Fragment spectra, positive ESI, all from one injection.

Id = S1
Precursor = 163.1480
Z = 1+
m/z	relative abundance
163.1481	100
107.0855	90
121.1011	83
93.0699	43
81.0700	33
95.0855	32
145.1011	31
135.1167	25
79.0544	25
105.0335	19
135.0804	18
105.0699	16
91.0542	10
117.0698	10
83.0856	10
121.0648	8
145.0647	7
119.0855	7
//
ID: Ion formula C12H19+; adduct and structure open. Possibly formed in the source. It comes off at 9.2 min.
Fragment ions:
- 79.0544 C6H7+ loss of C6H12
- 81.0700 C6H9+ loss of C6H10
- 83.0856 C6H11+ loss of C6H8
- 91.0542 C7H7+ loss of C5H12
- 93.0699 C7H9+ loss of C5H10
- 95.0855 C7H11+ loss of C5H8
- 105.0699 C8H9+ loss of C4H10
- 107.0855 C8H11+ loss of C4H8
- 119.0855 C9H11+ loss of C3H8
- 135.1167 C10H15+ loss of C2H4
- 163.1481 C12H19+ (precursor)

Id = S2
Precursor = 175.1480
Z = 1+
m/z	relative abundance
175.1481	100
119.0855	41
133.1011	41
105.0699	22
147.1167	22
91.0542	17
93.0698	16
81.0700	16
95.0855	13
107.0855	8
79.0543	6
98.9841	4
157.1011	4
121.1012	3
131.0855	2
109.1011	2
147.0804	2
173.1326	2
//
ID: Ion formula C13H19+; adduct and structure open. It comes off at 9.4 min.
Fragment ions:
- 79.0543 C6H7+ loss of C7H12
- 81.0700 C6H9+ loss of C7H10
- 91.0542 C7H7+ loss of C6H12
- 93.0698 C7H9+ loss of C6H10
- 95.0855 C7H11+ loss of C6H8
- 105.0699 C8H9+ loss of C5H10
- 107.0855 C8H11+ loss of C5H8
- 109.1011 C8H13+ loss of C5H6
- 119.0855 C9H11+ loss of C4H8
- 131.0855 C10H11+ loss of C3H8
- 133.1011 C10H13+ loss of C3H6
- 147.1167 C11H15+ loss of C2H4
- 175.1481 C13H19+ (precursor)
Structure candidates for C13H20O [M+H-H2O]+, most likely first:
- 2,5,5-trimethyl-1,3,6,7-tetrahydronaphthalen-2-ol, CC1(O)CC=C2C(=CCCC2(C)C)C1: 12%
- CC1=CC2=CC(O)CC(C)(C)C2CC1 (in silico): 3%
- none of these: 85%

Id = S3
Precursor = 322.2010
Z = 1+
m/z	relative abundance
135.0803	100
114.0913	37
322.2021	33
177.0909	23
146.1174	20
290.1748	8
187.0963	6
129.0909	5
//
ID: Ion formula C18H28NO4+; adduct and structure open. This ion alone may not settle the call. It comes off at 9.4 min.
Fragment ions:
- 129.0909 C7H13O2+
- 135.0803 C9H11O+
- 177.0909 C11H13O2+
- 187.0963 C9H15O4+
- 290.1748 C17H24NO3+ loss of CH4O
- 322.2021 C18H28NO4+ (precursor)

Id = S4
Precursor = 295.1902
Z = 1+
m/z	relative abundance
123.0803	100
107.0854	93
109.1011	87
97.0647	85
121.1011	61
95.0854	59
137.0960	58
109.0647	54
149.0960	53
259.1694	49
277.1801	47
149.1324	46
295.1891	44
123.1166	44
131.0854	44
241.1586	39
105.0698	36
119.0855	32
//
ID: Ion formula C17H27O4+; adduct and structure open. It comes off at 9.1 min.
Fragment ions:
- 95.0854 C7H11+
- 97.0647 C6H9O+
- 105.0698 C8H9+
- 107.0854 C8H11+
- 109.0647 C7H9O+
- 109.1011 C8H13+
- 119.0855 C9H11+
- 123.1166 C9H15+
- 131.0854 C10H11+
- 149.0960 C10H13O+
- 149.1324 C11H17+
- 241.1586 C17H21O+ loss of 3 H2O
- 259.1694 C17H23O2+ loss of 2 H2O
- 277.1801 C17H25O3+ loss of H2O
- 295.1891 C17H27O4+ (precursor)

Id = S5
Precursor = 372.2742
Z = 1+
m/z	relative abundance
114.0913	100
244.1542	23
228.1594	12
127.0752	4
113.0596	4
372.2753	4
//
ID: Ion formula C20H38NO5+; adduct and structure open. Class: Fatty Acyls. It comes off at 9.1 min.
Fragment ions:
- 114.0913 C6H12NO+
- 127.0752 C7H11O2+
- 228.1594 C12H22NO3+
- 244.1542 C12H22NO4+
- 372.2753 C20H38NO5+ (precursor)

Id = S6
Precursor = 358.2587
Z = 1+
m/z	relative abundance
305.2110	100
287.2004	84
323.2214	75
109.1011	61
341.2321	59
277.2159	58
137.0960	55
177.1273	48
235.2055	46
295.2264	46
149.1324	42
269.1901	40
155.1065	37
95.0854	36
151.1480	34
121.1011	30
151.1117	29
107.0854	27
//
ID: Ion formula C19H36NO5+; adduct and structure open. It comes off at 9.3 min.
Fragment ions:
- 95.0854 C7H11+
- 107.0854 C8H11+
- 109.1011 C8H13+
- 149.1324 C11H17+
- 151.1117 C10H15O+
- 151.1480 C11H19+
- 155.1065 C9H15O2+
- 177.1273 C12H17O+
- 235.2055 C16H27O+
- 269.1901 C19H25O+ loss of H11NO4
- 277.2159 C18H29O2+ loss of CH7NO3
- 287.2004 C19H27O2+ loss of H9NO3
- 295.2264 C18H31O3+ loss of CH5NO2
- 305.2110 C19H29O3+ loss of 2 H2O + NH3
- 323.2214 C19H31O4+ loss of H2O + NH3
- 341.2321 C19H33O5+ loss of NH3

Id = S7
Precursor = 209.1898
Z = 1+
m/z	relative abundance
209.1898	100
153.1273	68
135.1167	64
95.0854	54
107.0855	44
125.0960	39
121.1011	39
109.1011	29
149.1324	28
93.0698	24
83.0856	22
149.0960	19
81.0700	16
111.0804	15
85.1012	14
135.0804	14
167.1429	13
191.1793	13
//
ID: Ion formula C14H25O+; adduct and structure open. It comes off at 9.4 min.
Fragment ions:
- 81.0700 C6H9+
- 83.0856 C6H11+
- 85.1012 C6H13+
- 93.0698 C7H9+
- 95.0854 C7H11+
- 107.0855 C8H11+
- 109.1011 C8H13+
- 111.0804 C7H11O+ loss of C7H14
- 125.0960 C8H13O+ loss of C6H12
- 135.1167 C10H15+ loss of C4H10O
- 149.1324 C11H17+ loss of C3H8O
- 153.1273 C10H17O+ loss of C4H8
- 167.1429 C11H19O+ loss of C3H6
- 191.1793 C14H23+ loss of H2O
- 209.1898 C14H25O+ (precursor)

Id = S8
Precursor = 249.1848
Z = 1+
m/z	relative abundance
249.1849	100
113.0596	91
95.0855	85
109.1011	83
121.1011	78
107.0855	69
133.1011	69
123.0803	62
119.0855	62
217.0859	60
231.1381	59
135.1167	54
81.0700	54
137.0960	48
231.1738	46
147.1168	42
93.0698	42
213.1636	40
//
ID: Ion formula C16H25O2+; adduct and structure open. It comes off at 9.5 min.
Fragment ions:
- 81.0700 C6H9+
- 93.0698 C7H9+
- 95.0855 C7H11+
- 107.0855 C8H11+
- 109.1011 C8H13+
- 113.0596 C6H9O2+
- 119.0855 C9H11+
- 133.1011 C10H13+
- 135.1167 C10H15+
- 147.1168 C11H15+
- 213.1636 C16H21+ loss of 2 H2O
- 231.1738 C16H23O+ loss of H2O
- 249.1849 C16H25O2+ (precursor)

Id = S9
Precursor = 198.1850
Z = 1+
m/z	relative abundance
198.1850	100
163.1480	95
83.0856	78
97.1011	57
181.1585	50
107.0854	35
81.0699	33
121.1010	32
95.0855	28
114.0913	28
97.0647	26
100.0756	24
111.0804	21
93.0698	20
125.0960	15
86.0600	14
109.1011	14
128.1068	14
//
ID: Ion formula C12H24NO+; adduct and structure open. It comes off at 9.2 min.
Fragment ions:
- 81.0699 C6H9+
- 83.0856 C6H11+
- 86.0600 C4H8NO+
- 93.0698 C7H9+
- 95.0855 C7H11+
- 97.0647 C6H9O+
- 97.1011 C7H13+
- 100.0756 C5H10NO+ loss of C7H14
- 107.0854 C8H11+ loss of C4H13NO
- 109.1011 C8H13+ loss of C4H11NO
- 111.0804 C7H11O+ loss of C5H13N
- 114.0913 C6H12NO+ loss of C6H12
- 125.0960 C8H13O+ loss of C4H11N
- 128.1068 C7H14NO+ loss of C5H10
- 163.1480 C12H19+ loss of H2O + NH3
- 181.1585 C12H21O+ loss of NH3
- 198.1850 C12H24NO+ (precursor)

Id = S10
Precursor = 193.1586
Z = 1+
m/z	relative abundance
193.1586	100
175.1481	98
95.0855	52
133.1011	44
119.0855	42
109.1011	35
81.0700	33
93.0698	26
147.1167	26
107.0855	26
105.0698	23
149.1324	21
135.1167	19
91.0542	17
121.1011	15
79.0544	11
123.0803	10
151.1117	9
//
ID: Ion formula C13H21O+; adduct and structure open. Possibly formed in the source. It comes off at 9.4 min.
Fragment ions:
- 79.0544 C6H7+
- 81.0700 C6H9+
- 91.0542 C7H7+
- 93.0698 C7H9+
- 95.0855 C7H11+ loss of C6H10O
- 105.0698 C8H9+ loss of C5H12O
- 107.0855 C8H11+ loss of C5H10O
- 109.1011 C8H13+ loss of C5H8O
- 119.0855 C9H11+ loss of C4H10O
- 133.1011 C10H13+ loss of C3H8O
- 135.1167 C10H15+ loss of C3H6O
- 147.1167 C11H15+ loss of C2H6O
- 149.1324 C11H17+ loss of C2H4O
- 151.1117 C10H15O+ loss of C3H6
- 175.1481 C13H19+ loss of H2O
- 193.1586 C13H21O+ (precursor)

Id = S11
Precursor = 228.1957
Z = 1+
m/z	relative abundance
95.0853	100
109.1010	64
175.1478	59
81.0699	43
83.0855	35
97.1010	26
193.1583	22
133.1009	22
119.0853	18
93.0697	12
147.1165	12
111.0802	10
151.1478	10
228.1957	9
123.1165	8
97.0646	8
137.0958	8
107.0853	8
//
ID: Ion formula C13H26NO2+; adduct and structure open. It comes off at 9.4 min.
Fragment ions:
- 81.0699 C6H9+
- 83.0855 C6H11+
- 93.0697 C7H9+
- 95.0853 C7H11+
- 97.0646 C6H9O+
- 97.1010 C7H13+
- 107.0853 C8H11+
- 109.1010 C8H13+
- 111.0802 C7H11O+
- 119.0853 C9H11+
- 123.1165 C9H15+
- 133.1009 C10H13+ loss of C3H13NO2
- 147.1165 C11H15+ loss of C2H11NO2
- 151.1478 C11H19+ loss of C2H7NO2
- 175.1478 C13H19+ loss of 2 H2O + NH3
- 193.1583 C13H21O+ loss of H2O + NH3
- 228.1957 C13H26NO2+ (precursor)

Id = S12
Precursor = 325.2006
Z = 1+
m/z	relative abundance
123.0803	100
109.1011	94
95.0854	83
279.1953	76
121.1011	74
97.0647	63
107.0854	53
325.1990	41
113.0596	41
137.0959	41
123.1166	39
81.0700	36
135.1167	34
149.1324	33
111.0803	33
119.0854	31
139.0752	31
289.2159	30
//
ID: Tentative composition C18H29O5+. It comes off at 9.4 min.
Fragment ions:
- 81.0700 C6H9+
- 95.0854 C7H11+
- 97.0647 C6H9O+
- 107.0854 C8H11+
- 109.1011 C8H13+
- 111.0803 C7H11O+
- 113.0596 C6H9O2+
- 119.0854 C9H11+
- 123.1166 C9H15+
- 135.1167 C10H15+
- 139.0752 C8H11O2+
- 149.1324 C11H17+
- 279.1953 C17H27O3+ loss of CH2O2
- 325.1990 C18H29O5+ (precursor)

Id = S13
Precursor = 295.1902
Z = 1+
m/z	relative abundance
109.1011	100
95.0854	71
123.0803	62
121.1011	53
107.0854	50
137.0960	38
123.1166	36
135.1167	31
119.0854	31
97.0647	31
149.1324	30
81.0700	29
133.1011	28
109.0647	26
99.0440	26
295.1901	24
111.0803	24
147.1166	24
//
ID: Ion formula C17H27O4+; adduct and structure open. It comes off at 9.5 min.
Fragment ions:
- 81.0700 C6H9+
- 95.0854 C7H11+
- 97.0647 C6H9O+
- 99.0440 C5H7O2+
- 107.0854 C8H11+
- 109.0647 C7H9O+
- 109.1011 C8H13+
- 111.0803 C7H11O+
- 119.0854 C9H11+
- 123.1166 C9H15+
- 133.1011 C10H13+
- 135.1167 C10H15+
- 147.1166 C11H15+
- 149.1324 C11H17+
- 295.1901 C17H27O4+ (precursor)

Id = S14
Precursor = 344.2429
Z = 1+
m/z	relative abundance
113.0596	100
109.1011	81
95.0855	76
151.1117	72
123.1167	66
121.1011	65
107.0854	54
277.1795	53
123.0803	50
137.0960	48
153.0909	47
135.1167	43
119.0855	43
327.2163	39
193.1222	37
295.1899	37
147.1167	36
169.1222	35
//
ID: Ion formula C18H34NO5+; adduct and structure open. It comes off at 9.5 min.
Fragment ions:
- 95.0855 C7H11+
- 107.0854 C8H11+
- 109.1011 C8H13+
- 113.0596 C6H9O2+
- 119.0855 C9H11+
- 123.1167 C9H15+
- 135.1167 C10H15+
- 147.1167 C11H15+
- 151.1117 C10H15O+
- 153.0909 C9H13O2+
- 169.1222 C10H17O2+
- 277.1795 C17H25O3+ loss of CH9NO2
- 295.1899 C17H27O4+ loss of CH7NO
- 327.2163 C18H31O5+ loss of NH3

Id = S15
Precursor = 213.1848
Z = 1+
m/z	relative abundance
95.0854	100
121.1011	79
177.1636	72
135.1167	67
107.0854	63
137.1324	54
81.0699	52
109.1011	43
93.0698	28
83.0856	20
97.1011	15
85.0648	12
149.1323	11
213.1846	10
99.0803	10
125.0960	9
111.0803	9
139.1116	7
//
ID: Ion C13H25O2+, likely [M+H]+ of C13H24O2; structure open. It comes off at 9.3 min.
Fragment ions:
- 81.0699 C6H9+
- 83.0856 C6H11+
- 85.0648 C5H9O+
- 93.0698 C7H9+
- 95.0854 C7H11+
- 97.1011 C7H13+
- 99.0803 C6H11O+
- 107.0854 C8H11+
- 109.1011 C8H13+
- 111.0803 C7H11O+
- 125.0960 C8H13O+ loss of C5H12O
- 135.1167 C10H15+ loss of C3H10O2
- 137.1324 C10H17+ loss of C3H8O2
- 139.1116 C9H15O+ loss of C4H10O
- 149.1323 C11H17+ loss of C2H8O2
- 177.1636 C13H21+ loss of 2 H2O
- 213.1846 C13H25O2+ (precursor)

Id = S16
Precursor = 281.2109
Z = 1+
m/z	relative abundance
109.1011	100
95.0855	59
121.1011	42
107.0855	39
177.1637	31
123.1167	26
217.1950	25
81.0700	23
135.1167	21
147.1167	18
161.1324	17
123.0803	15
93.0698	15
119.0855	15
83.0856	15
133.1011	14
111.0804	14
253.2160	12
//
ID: Ion formula C17H29O3+; adduct and structure open. It comes off at 9.2 min.
Fragment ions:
- 81.0700 C6H9+
- 83.0856 C6H11+
- 93.0698 C7H9+
- 95.0855 C7H11+
- 107.0855 C8H11+
- 109.1011 C8H13+
- 111.0804 C7H11O+
- 119.0855 C9H11+
- 123.1167 C9H15+
- 133.1011 C10H13+
- 135.1167 C10H15+
- 147.1167 C11H15+
- 161.1324 C12H17+
- 177.1637 C13H21+
- 217.1950 C16H25+ loss of CH2O2 + H2O
- 253.2160 C16H29O2+ loss of CO

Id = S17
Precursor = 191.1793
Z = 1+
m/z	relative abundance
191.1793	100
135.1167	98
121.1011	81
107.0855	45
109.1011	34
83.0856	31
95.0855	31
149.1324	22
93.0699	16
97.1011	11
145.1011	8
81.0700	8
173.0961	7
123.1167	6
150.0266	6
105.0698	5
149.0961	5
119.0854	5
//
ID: Ion formula C14H23+; adduct and structure open. It comes off at 9.3 min.
Fragment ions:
- 81.0700 C6H9+
- 83.0856 C6H11+
- 93.0699 C7H9+ loss of C7H14
- 95.0855 C7H11+ loss of C7H12
- 97.1011 C7H13+ loss of C7H10
- 105.0698 C8H9+ loss of C6H14
- 107.0855 C8H11+ loss of C6H12
- 109.1011 C8H13+ loss of C6H10
- 119.0854 C9H11+ loss of C5H12
- 123.1167 C9H15+ loss of C5H8
- 135.1167 C10H15+ loss of C4H8
- 149.1324 C11H17+ loss of C3H6
- 191.1793 C14H23+ (precursor)

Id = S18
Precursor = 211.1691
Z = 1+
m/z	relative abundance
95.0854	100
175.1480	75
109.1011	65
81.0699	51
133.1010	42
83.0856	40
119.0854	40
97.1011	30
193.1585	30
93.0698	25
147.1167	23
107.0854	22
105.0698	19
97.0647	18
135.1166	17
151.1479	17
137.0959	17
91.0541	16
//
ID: Level 3: related to the [M+H-H2O]+ ion of 3-hydroxylauric acid, CCCCCCCCCC(O)CC(=O)O, with +C (+12.0000 Da). Ion formula C13H23O2+. Treat the relationship as a lead only. It comes off at 9.4 min.
Fragment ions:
- 81.0699 C6H9+
- 83.0856 C6H11+
- 91.0541 C7H7+
- 93.0698 C7H9+
- 95.0854 C7H11+
- 97.0647 C6H9O+
- 97.1011 C7H13+
- 105.0698 C8H9+
- 107.0854 C8H11+
- 109.1011 C8H13+
- 133.1010 C10H13+ loss of C3H10O2
- 135.1166 C10H15+ loss of C3H8O2
- 147.1167 C11H15+ loss of C2H8O2
- 151.1479 C11H19+ loss of C2H4O2
- 175.1480 C13H19+ loss of 2 H2O
- 193.1585 C13H21O+ loss of H2O

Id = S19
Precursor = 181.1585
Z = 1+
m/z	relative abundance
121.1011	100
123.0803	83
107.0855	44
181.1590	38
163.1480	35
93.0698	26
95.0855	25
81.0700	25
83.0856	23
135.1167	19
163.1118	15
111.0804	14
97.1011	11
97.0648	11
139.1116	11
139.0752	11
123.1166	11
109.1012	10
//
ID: Ion formula C12H21O+; adduct and structure open. It comes off at 9.2 min.
Fragment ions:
- 81.0700 C6H9+
- 83.0856 C6H11+ loss of C6H10O
- 93.0698 C7H9+ loss of C5H12O
- 95.0855 C7H11+ loss of C5H10O
- 97.0648 C6H9O+ loss of C6H12
- 97.1011 C7H13+ loss of C5H8O
- 107.0855 C8H11+ loss of C4H10O
- 109.1012 C8H13+ loss of C4H8O
- 111.0804 C7H11O+ loss of C5H10
- 123.1166 C9H15+ loss of C3H6O
- 135.1167 C10H15+ loss of C2H6O
- 139.1116 C9H15O+ loss of C3H6
- 163.1480 C12H19+ loss of H2O
- 181.1590 C12H21O+ (precursor)

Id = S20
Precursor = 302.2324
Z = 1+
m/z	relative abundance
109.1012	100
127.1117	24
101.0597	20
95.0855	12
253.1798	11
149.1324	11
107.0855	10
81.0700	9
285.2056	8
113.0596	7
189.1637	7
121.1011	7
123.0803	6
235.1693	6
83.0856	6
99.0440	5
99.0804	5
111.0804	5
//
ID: Ion formula C16H32NO4+; adduct and structure open. It comes off at 9.4 min.
Fragment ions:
- 81.0700 C6H9+
- 83.0856 C6H11+
- 95.0855 C7H11+
- 99.0440 C5H7O2+
- 99.0804 C6H11O+
- 101.0597 C5H9O2+
- 107.0855 C8H11+
- 109.1012 C8H13+
- 111.0804 C7H11O+
- 113.0596 C6H9O2+
- 127.1117 C8H15O+
- 149.1324 C11H17+
- 189.1637 C14H21+
- 235.1693 C15H23O2+ loss of CH9NO2
- 253.1798 C15H25O3+ loss of CH7NO
- 285.2056 C16H29O4+ loss of NH3

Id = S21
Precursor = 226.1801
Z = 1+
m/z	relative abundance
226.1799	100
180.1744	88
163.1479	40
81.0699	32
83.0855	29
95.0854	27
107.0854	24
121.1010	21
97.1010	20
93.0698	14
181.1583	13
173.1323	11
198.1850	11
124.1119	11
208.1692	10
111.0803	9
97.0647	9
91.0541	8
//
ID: Level 3: related to the [M+H-H2O]+ ion of Brassylic acid, O=C(O)CCCCCCCCCCCC(=O)O, with +HN -O (-0.9840 Da). Ion formula C13H24NO2+. Probably O replaced by NH (such as acid to amide); the site is not known. The link is tentative. It comes off at 9.1 min.
Fragment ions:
- 81.0699 C6H9+
- 83.0855 C6H11+
- 91.0541 C7H7+
- 93.0698 C7H9+
- 95.0854 C7H11+
- 97.0647 C6H9O+
- 97.1010 C7H13+
- 107.0854 C8H11+
- 111.0803 C7H11O+
- 124.1119 C8H14N+
- 163.1479 C12H19+ loss of CH5NO2
- 173.1323 C13H17+ loss of 2 H2O + NH3
- 180.1744 C12H22N+ loss of CH2O2
- 181.1583 C12H21O+ loss of CH3NO
- 208.1692 C13H22NO+ loss of H2O
- 226.1799 C13H24NO2+ (precursor)

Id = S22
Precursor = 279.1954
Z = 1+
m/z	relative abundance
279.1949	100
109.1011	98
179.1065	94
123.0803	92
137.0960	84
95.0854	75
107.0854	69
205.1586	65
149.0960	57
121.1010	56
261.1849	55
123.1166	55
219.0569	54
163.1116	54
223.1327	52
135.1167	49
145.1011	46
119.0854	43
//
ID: Ion formula C17H27O3+; adduct and structure open. It comes off at 9.4 min.
Fragment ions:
- 95.0854 C7H11+
- 107.0854 C8H11+
- 109.1011 C8H13+
- 119.0854 C9H11+
- 123.1166 C9H15+
- 135.1167 C10H15+
- 145.1011 C11H13+
- 149.0960 C10H13O+
- 163.1116 C11H15O+
- 179.1065 C11H15O2+
- 205.1586 C14H21O+ loss of C3H6O2
- 223.1327 C13H19O3+ loss of C4H8
- 261.1849 C17H25O2+ loss of H2O
- 279.1949 C17H27O3+ (precursor)

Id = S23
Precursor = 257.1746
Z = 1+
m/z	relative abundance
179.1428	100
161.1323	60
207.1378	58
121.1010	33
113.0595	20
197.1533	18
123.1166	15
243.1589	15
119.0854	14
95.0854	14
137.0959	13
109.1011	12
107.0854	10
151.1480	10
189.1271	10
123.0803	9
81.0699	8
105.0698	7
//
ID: Ion formula C14H25O4+; adduct and structure open. It comes off at 9.2 min.
Fragment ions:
- 81.0699 C6H9+
- 95.0854 C7H11+
- 105.0698 C8H9+
- 107.0854 C8H11+
- 109.1011 C8H13+
- 113.0595 C6H9O2+
- 119.0854 C9H11+
- 123.1166 C9H15+
- 151.1480 C11H19+
- 161.1323 C12H17+ loss of C2H8O4
- 179.1428 C12H19O+ loss of C2H6O3
- 189.1271 C13H17O+ loss of CH8O3
- 197.1533 C12H21O2+ loss of C2H4O2
- 207.1378 C13H19O2+ loss of CH6O2
- 243.1589 C13H23O4+ loss of CH2

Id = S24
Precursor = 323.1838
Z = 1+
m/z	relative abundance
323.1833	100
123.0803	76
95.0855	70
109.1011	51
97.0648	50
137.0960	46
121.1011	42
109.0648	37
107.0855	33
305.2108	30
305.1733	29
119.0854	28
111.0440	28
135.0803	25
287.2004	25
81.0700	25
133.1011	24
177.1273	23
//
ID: Ion formula C18H27O5+; adduct and structure open. It comes off at 9.3 min.
Fragment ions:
- 81.0700 C6H9+
- 95.0855 C7H11+
- 97.0648 C6H9O+
- 107.0855 C8H11+
- 109.0648 C7H9O+
- 109.1011 C8H13+
- 111.0440 C6H7O2+
- 119.0854 C9H11+
- 133.1011 C10H13+
- 135.0803 C9H11O+
- 177.1273 C12H17O+
- 323.1833 C18H27O5+ (precursor)

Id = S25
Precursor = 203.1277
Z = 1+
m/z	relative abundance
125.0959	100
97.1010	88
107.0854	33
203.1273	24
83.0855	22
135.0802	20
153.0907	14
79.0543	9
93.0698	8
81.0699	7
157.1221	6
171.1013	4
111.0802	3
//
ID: Ion formula C10H19O4+; adduct and structure open. Possibly formed in the source. It comes off at 9.3 min.
Fragment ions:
- 79.0543 C6H7+
- 81.0699 C6H9+
- 83.0855 C6H11+
- 93.0698 C7H9+
- 97.1010 C7H13+
- 107.0854 C8H11+ loss of C2H8O4
- 125.0959 C8H13O+ loss of C2H6O3
- 135.0802 C9H11O+ loss of CH8O3
- 153.0907 C9H13O2+ loss of CH6O2
- 157.1221 C9H17O2+ loss of CH2O2
- 203.1273 C10H19O4+ (precursor)

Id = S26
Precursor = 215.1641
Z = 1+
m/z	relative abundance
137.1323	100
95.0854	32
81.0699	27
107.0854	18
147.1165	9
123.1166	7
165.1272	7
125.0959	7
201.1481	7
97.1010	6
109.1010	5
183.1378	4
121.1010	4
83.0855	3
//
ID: Ion C12H23O3+, likely [M+H]+ of C12H22O3; structure open. It comes off at 9.1 min.
Fragment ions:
- 81.0699 C6H9+
- 95.0854 C7H11+
- 97.1010 C7H13+
- 107.0854 C8H11+
- 109.1010 C8H13+
- 123.1166 C9H15+ loss of C3H8O3
- 125.0959 C8H13O+ loss of C4H10O2
- 137.1323 C10H17+ loss of C2H6O3
- 147.1165 C11H15+ loss of CH8O3
- 165.1272 C11H17O+ loss of CH6O2
- 183.1378 C11H19O2+ loss of CH4O
- 201.1481 C11H21O3+ loss of CH2

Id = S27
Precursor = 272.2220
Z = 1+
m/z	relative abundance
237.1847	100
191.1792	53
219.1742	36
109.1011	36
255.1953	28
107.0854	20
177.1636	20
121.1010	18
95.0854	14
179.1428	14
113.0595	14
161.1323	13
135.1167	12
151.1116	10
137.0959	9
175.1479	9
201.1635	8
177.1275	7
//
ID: Ion C15H30NO3+, likely [M+NH4]+ of C15H26O3; structure open. It comes off at 9.3 min.
Fragment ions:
- 95.0854 C7H11+
- 107.0854 C8H11+
- 109.1011 C8H13+
- 113.0595 C6H9O2+
- 135.1167 C10H15+
- 161.1323 C12H17+
- 175.1479 C13H19+ loss of C2H11NO3
- 177.1275 C12H17O+ loss of C3H13NO2
- 177.1636 C13H21+ loss of C2H9NO3
- 179.1428 C12H19O+ loss of C3H11NO2
- 191.1792 C14H23+ loss of CH7NO3
- 201.1635 C15H21+ loss of H9NO3
- 219.1742 C15H23O+ loss of 2 H2O + NH3
- 237.1847 C15H25O2+ loss of H2O + NH3
- 255.1953 C15H27O3+ loss of NH3

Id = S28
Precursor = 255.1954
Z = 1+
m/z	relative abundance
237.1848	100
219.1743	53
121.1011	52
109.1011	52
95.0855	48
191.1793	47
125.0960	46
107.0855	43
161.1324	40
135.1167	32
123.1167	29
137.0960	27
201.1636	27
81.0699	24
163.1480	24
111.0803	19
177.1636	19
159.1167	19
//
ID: Ion formula C15H27O3+; adduct and structure open. It comes off at 9.5 min.
Fragment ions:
- 81.0699 C6H9+
- 95.0855 C7H11+
- 107.0855 C8H11+
- 109.1011 C8H13+
- 111.0803 C7H11O+
- 123.1167 C9H15+
- 125.0960 C8H13O+
- 135.1167 C10H15+
- 159.1167 C12H15+ loss of C3H12O3
- 161.1324 C12H17+ loss of C3H10O3
- 163.1480 C12H19+ loss of C3H8O3
- 177.1636 C13H21+ loss of C2H6O3
- 191.1793 C14H23+ loss of CH2O2 + H2O
- 201.1636 C15H21+ loss of 3 H2O
- 219.1743 C15H23O+ loss of 2 H2O
- 237.1848 C15H25O2+ loss of H2O

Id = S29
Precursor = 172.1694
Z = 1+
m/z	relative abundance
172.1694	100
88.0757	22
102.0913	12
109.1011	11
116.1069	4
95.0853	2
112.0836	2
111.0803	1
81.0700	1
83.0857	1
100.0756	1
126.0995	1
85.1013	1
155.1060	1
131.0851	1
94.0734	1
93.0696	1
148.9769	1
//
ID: Ion C10H22NO+, likely [M+H]+ of C10H21NO; structure open. It comes off at 9.1 min.
Fragment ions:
- 81.0700 C6H9+ loss of C4H13NO
- 83.0857 C6H11+ loss of C4H11NO
- 85.1013 C6H13+ loss of C4H9NO
- 88.0757 C4H10NO+ loss of C6H12
- 95.0853 C7H11+ loss of C3H11NO
- 100.0756 C5H10NO+ loss of C5H12
- 102.0913 C5H12NO+ loss of C5H10
- 109.1011 C8H13+ loss of C2H9NO
- 116.1069 C6H14NO+ loss of C4H8
- 172.1694 C10H22NO+ (precursor)
Structure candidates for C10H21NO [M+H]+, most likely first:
- Decanamide, CCCCCCCCCC(N)=O: 20%
- none of these: 80%

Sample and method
Source given for the study: environmental samples
Mass spectrometer: Q Exactive
Preparation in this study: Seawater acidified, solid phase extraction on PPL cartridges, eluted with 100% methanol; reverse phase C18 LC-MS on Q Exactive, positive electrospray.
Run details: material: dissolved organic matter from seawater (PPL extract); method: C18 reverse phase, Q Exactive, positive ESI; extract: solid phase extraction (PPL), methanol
Study: Lab ETNP 2017 and 2018
MassIVE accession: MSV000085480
